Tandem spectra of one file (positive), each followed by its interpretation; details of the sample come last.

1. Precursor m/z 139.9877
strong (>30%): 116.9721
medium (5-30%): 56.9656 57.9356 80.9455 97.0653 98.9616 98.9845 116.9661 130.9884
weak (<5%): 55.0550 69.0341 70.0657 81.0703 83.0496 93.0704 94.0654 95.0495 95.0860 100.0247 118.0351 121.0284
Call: Unassigned. RT = 256 s

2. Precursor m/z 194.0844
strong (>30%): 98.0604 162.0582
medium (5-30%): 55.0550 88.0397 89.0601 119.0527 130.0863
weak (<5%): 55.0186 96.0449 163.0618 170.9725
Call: Likely formula C7H15NO3S ([M+H]+, ion C7H16NO3S+). Confidence 0.95. RT = 258 s.
Possible structures for C7H15NO3S [M+H]+ (probability): COC(=O)NCCCC[S+](C)[O-] (in silico): 15%; other: 85%
Peak assignments: 162.0582: C6H12NO2S+; 130.0863: C6H12NO2+; 119.0527: C5H11OS+; 98.0604: C5H8NO+; 89.0601: C4H9O2+; 88.0397: C3H6NO2+; 55.0550: C4H7+

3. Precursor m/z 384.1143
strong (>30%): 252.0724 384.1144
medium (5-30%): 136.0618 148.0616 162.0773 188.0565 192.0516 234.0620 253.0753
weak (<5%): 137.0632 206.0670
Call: Level 2: S-N6-succinyladenosine | C14H17N5O8 | [M+H]+ | O=C(O)CC(Nc1ncnc2c1ncn2C1OC(CO)C(O)C1O)C(=O)O. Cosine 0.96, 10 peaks. RT = 260 s.
Peak assignments: 384.1144: precursor; 136.0618: C5H6N5+ protonated adenine

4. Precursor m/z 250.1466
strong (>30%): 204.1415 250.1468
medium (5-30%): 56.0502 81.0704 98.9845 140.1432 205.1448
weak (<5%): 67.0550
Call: Likely formula C11H23NO3S ([M+H]+, ion C11H24NO3S+). Class: Carboxylic acids and derivatives. Confidence 0.96. RT = 264 s.
Possible structures for C11H23NO3S [M+H]+ (probability): (9-amino-9-carboxynonyl)-methyl-oxidosulfanium, C[S+]([O-])CCCCCCCCC(N)C(=O)O: 51%; N-hydroxyhexahomomethionine, CSCCCCCCCCC(NO)C(=O)O: 3%; other: 46%
Peak assignments: 250.1468: precursor; 204.1415: C10H22NOS+; 140.1432: C9H18N+; 81.0704: C6H9+; 67.0550: C5H7+; 56.0502: C3H6N+

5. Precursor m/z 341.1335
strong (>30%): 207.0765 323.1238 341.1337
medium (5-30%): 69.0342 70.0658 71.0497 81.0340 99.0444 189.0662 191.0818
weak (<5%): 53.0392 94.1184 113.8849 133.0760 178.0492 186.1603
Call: Likely formula C15H20N2O7 ([M+H]+, ion C15H21N2O7+). Confidence 0.96. RT = 264 s.
Peak assignments: 341.1337: precursor; 323.1238: C15H19N2O6+; 207.0765: C10H11N2O3+; 191.0818: C10H11N2O2+; 189.0662: C10H9N2O2+; 178.0492: C9H8NO3+; 133.0760: C8H9N2+; 99.0444: C5H7O2+; 81.0340: C5H5O+; 71.0497: C4H7O+; 70.0658: C4H8N+; 69.0342: C4H5O+

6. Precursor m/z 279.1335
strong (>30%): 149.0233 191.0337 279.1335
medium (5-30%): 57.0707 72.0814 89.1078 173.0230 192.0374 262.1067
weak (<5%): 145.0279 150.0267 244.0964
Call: Likely formula C14H18N2O4 ([M+H]+, ion C14H19N2O4+). Confidence 0.80. RT = 268 s.
Peak assignments: 279.1335: precursor; 191.0337: C10H7O4+; 149.0233: C8H5O3+; 89.1078: C4H13N2+; 72.0814: C4H10N+; 57.0707: C4H9+

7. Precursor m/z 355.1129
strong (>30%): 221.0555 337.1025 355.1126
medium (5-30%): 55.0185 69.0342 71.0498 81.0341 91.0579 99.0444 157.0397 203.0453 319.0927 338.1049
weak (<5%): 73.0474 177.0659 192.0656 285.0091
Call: Likely formula C15H18N2O8 ([M+H]+, ion C15H19N2O8+). Confidence 0.95. RT = 269 s.
Peak assignments: 355.1126: precursor; 337.1025: C15H17N2O7+; 319.0927: C15H15N2O6+; 221.0555: C10H9N2O4+; 203.0453: C10H7N2O3+; 192.0656: C10H10NO3+; 177.0659: C9H9N2O2+; 157.0397: C9H5N2O+; 99.0444: C5H7O2+; 81.0341: C5H5O+; 71.0498: C4H7O+; 69.0342: C4H5O+; 55.0185: C3H3O+

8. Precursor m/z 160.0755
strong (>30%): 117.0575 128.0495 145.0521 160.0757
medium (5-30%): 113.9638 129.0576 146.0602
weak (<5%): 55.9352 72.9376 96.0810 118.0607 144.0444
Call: Composition C10H10NO+; not identified further. Confidence 0.99. RT = 275 s.
Peak assignments: 160.0757: precursor; 146.0602: C9H8NO+; 145.0521: C9H7NO+•; 129.0576: C9H7N+•; 128.0495: C9H6N+; 117.0575: C8H7N+•

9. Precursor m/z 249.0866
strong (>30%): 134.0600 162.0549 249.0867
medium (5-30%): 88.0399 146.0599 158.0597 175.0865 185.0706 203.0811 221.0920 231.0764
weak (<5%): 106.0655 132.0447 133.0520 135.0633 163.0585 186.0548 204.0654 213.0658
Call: Likely formula C12H12N2O4 ([M+H]+, ion C12H13N2O4+). Confidence 0.83. RT = 281 s.
Peak assignments: 249.0867: precursor; 231.0764: C12H11N2O3+; 221.0920: C11H13N2O3+; 213.0658: C12H9N2O2+; 204.0654: C11H10NO3+; 203.0811: C11H11N2O2+; 186.0548: C11H8NO2+; 185.0706: C11H9N2O+; 175.0865: C10H11N2O+; 162.0549: C9H8NO2+; 158.0597: C10H8NO+; 146.0599: C9H8NO+; 134.0600: C8H8NO+; 132.0447: C8H6NO+; 106.0655: C7H8N+; 88.0399: C3H6NO2+

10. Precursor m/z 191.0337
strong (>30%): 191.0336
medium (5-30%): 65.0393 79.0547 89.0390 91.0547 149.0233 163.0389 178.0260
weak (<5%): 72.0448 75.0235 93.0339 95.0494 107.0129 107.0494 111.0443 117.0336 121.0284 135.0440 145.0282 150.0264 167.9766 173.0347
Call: Composition C10H7O4+; not identified further. Possibly formed in the source. Confidence 1.00. RT = 281 s.
Peak assignments: 191.0336: precursor; 178.0260: C9H6O4+•; 163.0389: C9H7O3+; 149.0233: C8H5O3+; 145.0282: C9H5O2+; 135.0440: C8H7O2+; 121.0284: C7H5O2+; 117.0336: C8H5O+; 107.0494: C7H7O+; 93.0339: C6H5O+; 91.0547: C7H7+; 89.0390: C7H5+

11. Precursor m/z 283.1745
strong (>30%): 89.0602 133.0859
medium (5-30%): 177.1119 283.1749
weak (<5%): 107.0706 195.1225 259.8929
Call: [M+H]+ of Hexaethylene glycol (C12H26O7); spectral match. OCCOCCOCCOCCOCCOCCO. Class: Organic oxygen compounds / Organooxygen compounds. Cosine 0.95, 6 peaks. RT = 281 s.
Peak assignments: 283.1749: precursor; 195.1225: C8H19O5+ (piece *OCCOCCOCCOCCO); 177.1119: C8H17O4+ (piece *CCOCCOCCOCCO); 133.0859: C6H13O3+ (piece *CCOCCOCCO); 89.0602: C4H9O2+ (piece *CCOCCO)

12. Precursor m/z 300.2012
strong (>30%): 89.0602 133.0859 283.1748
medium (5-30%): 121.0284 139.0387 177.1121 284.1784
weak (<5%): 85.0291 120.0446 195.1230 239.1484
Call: [M+NH4]+ of C12H26O7: Hexaethylene glycol, OCCOCCOCCOCCOCCOCCO. Confidence 0.93. RT = 283 s.
Possible structures for C12H26O7 [M+NH4]+ (probability): Hexaethylene glycol, OCCOCCOCCOCCOCCOCCO: 93%; other: 7%
Peak assignments: 283.1748: C12H27O7+; 195.1230: C8H19O5+ (piece *OCCOCCOCCOCCO); 139.0387: C7H7O3+; 133.0859: C6H13O3+ (piece *CCOCCOCCO); 121.0284: C7H5O2+; 89.0602: C4H9O2+ (piece *CCOCCO)

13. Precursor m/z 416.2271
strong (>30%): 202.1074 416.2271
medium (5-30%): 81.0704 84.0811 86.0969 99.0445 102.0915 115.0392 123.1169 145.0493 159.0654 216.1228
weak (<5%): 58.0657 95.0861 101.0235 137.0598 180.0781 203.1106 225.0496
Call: Likely formula C20H33NO8 ([M+H]+, ion C20H34NO8+). Confidence 0.92. RT = 285 s.
Peak assignments: 416.2271: precursor; 216.1228: C10H18NO4+; 202.1074: C9H16NO4+; 159.0654: C7H11O4+; 145.0493: C6H9O4+; 137.0598: C8H9O2+; 123.1169: C9H15+; 115.0392: C5H7O3+; 102.0915: C5H12NO+; 101.0235: C4H5O3+; 99.0445: C5H7O2+; 95.0861: C7H11+; 86.0969: C5H12N+; 84.0811: C5H10N+; 81.0704: C6H9+

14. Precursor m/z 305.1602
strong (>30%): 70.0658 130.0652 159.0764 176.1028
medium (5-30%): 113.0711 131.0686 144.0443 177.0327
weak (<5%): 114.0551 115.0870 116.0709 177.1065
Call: Best formula C15H20N4O3 as [M+H]+; not identified further. RT = 287 s.
Peak assignments: 176.1028: C6H14N3O3+; 159.0764: C6H11N2O3+; 144.0443: C9H6NO+; 130.0652: C9H8N+; 116.0709: C5H10NO2+; 115.0870: C5H11N2O+; 113.0711: C5H9N2O+; 70.0658: C4H8N+

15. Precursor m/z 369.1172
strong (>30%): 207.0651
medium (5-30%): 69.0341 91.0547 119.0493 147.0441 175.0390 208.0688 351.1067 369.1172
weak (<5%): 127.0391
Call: Composition C17H21O9+; not identified further. Confidence 1.00. RT = 289 s.
Possible structures for C17H22O10 [M+H-H2O]+ (probability): COc1cc(C=CC(=O)OC2C(O)C(O)OC(CO)C2O)cc(OC)c1O: 6%; Sinapoylhexoside, COc1cc(C=CC(=O)OC2OC(CO)C(O)C(O)C2O)cc(OC)c1O: 5%; COc1cc(C=CC(=O)OCC2OC(O)C(O)C(O)C2O)cc(OC)c1O: 4%; other: 85%
Peak assignments: 369.1172: precursor; 207.0651: C11H11O4+; 175.0390: C10H7O3+; 147.0441: C9H7O2+; 127.0391: C6H7O3+; 119.0493: C8H7O+; 91.0547: C7H7+; 69.0341: C4H5O+

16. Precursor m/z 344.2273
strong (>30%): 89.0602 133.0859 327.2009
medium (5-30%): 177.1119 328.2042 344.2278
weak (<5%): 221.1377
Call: [M+NH4]+ of C14H30O8: heptaethylene glycol, OCCOCCOCCOCCOCCOCCOCCO. Confidence 0.95. RT = 290 s.
Possible structures for C14H30O8 [M+NH4]+ (probability): heptaethylene glycol, OCCOCCOCCOCCOCCOCCOCCO: 95%; other: 5%
Peak assignments: 344.2278: precursor; 327.2009: C14H31O8+; 177.1119: C8H17O4+ (piece *CCOCCOCCOCCO); 133.0859: C6H13O3+ (piece *CCOCCOCCO); 89.0602: C4H9O2+ (piece *CCOCCO)

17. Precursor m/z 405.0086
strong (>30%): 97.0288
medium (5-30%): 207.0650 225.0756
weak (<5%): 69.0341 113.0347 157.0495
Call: Tentative: Uridine 5'-diphosphate (C9H14N2O12P2, [M+H]+), O=c1ccn(C2OC(COP(=O)(O)OP(=O)(O)O)C(O)C2O)c(=O)[nH]1, or a close isomer. Class: Pyrimidine nucleotides. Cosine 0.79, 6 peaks. RT = 291 s.
Peak assignments: 113.0347: C4H5N2O2+; 97.0288: C5H5O2+; 69.0341: C4H5O+

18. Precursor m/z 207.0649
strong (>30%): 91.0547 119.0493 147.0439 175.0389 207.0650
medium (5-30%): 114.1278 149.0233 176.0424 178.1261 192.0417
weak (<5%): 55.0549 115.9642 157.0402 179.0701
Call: Composition C11H11O4+; not identified further. Possibly formed in the source. Confidence 1.00. RT = 293 s.
Peak assignments: 207.0650: precursor; 192.0417: C10H8O4+•; 179.0701: C10H11O3+; 175.0389: C10H7O3+; 149.0233: C8H5O3+; 147.0439: C9H7O2+; 119.0493: C8H7O+; 91.0547: C7H7+; 55.0549: C4H7+

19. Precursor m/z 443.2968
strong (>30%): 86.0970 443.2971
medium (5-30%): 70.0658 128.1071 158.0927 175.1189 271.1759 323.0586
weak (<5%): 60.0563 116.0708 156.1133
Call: Likely formula C20H38N6O5 ([M+H]+, ion C20H39N6O5+). Confidence 0.98. RT = 294 s.
Possible structures for C20H38N6O5 [M+H]+ (probability): Leupeptin acid, CC(=O)NC(CC(C)C)C(=O)NC(CC(C)C)C(=O)NC(CCCN=C(N)N)C(=O)O: 30%; other: 70%
Peak assignments: 443.2971: precursor; 175.1189: C6H15N4O2+; 158.0927: C6H12N3O2+; 156.1133: C7H14N3O+; 128.1071: C7H14NO+; 116.0708: C5H10NO2+; 86.0970: C5H12N+; 70.0658: C4H8N+

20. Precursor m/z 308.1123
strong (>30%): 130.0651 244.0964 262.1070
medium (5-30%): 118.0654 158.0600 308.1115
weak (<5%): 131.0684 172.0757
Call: Composition C15H18NO6+; not identified further. Confidence 1.00. RT = 295 s.
Peak assignments: 308.1115: precursor; 262.1070: C14H16NO4+; 244.0964: C14H14NO3+; 172.0757: C11H10NO+; 158.0600: C10H8NO+; 130.0651: C9H8N+; 118.0654: C8H8N+

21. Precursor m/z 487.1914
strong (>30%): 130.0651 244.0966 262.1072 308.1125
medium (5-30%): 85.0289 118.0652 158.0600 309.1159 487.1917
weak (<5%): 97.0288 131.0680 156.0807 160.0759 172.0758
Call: Likely formula C21H27NO11 ([M+NH4]+, ion C21H31N2O11+). Confidence 0.99. RT = 296 s.
Peak assignments: 487.1917: precursor; 308.1125: C15H18NO6+; 262.1072: C14H16NO4+; 244.0966: C14H14NO3+; 172.0758: C11H10NO+; 158.0600: C10H8NO+; 130.0651: C9H8N+; 118.0652: C8H8N+; 85.0289: C4H5O2+

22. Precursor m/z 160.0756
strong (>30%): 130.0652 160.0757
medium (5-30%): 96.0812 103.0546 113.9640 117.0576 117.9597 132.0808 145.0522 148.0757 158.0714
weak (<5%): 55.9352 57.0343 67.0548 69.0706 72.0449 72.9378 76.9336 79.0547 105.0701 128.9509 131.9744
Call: Composition C10H10NO+; not identified further. Confidence 1.00. RT = 296 s.
Peak assignments: 160.0757: precursor; 145.0522: C9H7NO+•; 132.0808: C9H10N+; 130.0652: C9H8N+; 117.0576: C8H7N+•; 105.0701: C8H9+; 103.0546: C8H7+; 79.0547: C6H7+; 72.0449: C3H6NO+; 67.0548: C5H7+; 57.0343: C3H5O+

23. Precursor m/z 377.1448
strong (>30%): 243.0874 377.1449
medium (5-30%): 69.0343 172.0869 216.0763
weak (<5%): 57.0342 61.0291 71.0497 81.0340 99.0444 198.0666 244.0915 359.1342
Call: [M+H]+, C17H20N4O6, Cc1cc2nc3c(=O)[nH]c(=O)nc-3n(CC(O)C(O)C(O)CO)c2cc1C, Riboflavin [level 2]. RT = 298 s.
Peak assignments: 377.1449: precursor; 216.0763: C11H10N3O2+; 198.0666: C11H8N3O+; 172.0869: C10H10N3+; 99.0444: C5H7O2+; 81.0340: C5H5O+; 71.0497: C4H7O+; 69.0343: C4H5O+; 61.0291: C2H5O2+; 57.0342: C3H5O+

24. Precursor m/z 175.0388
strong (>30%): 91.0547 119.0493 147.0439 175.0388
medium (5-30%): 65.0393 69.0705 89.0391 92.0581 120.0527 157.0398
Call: Composition C10H7O3+; not identified further. Possibly formed in the source. Confidence 1.00. RT = 298 s.
Peak assignments: 175.0388: precursor; 147.0439: C9H7O2+; 119.0493: C8H7O+; 91.0547: C7H7+; 89.0391: C7H5+

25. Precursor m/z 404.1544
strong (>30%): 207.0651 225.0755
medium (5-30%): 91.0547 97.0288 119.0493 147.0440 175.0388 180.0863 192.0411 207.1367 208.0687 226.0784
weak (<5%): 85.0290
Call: Composition C17H26NO10+; not identified further. Class: Organooxygen compounds. Confidence 1.00. RT = 299 s.
Peak assignments: 225.0755: C11H13O5+; 207.0651: C11H11O4+; 180.0863: C6H14NO5+; 175.0388: C10H7O3+; 147.0440: C9H7O2+; 119.0493: C8H7O+; 97.0288: C5H5O2+; 91.0547: C7H7+; 85.0290: C4H5O2+

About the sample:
Run type: pooled QC
Project: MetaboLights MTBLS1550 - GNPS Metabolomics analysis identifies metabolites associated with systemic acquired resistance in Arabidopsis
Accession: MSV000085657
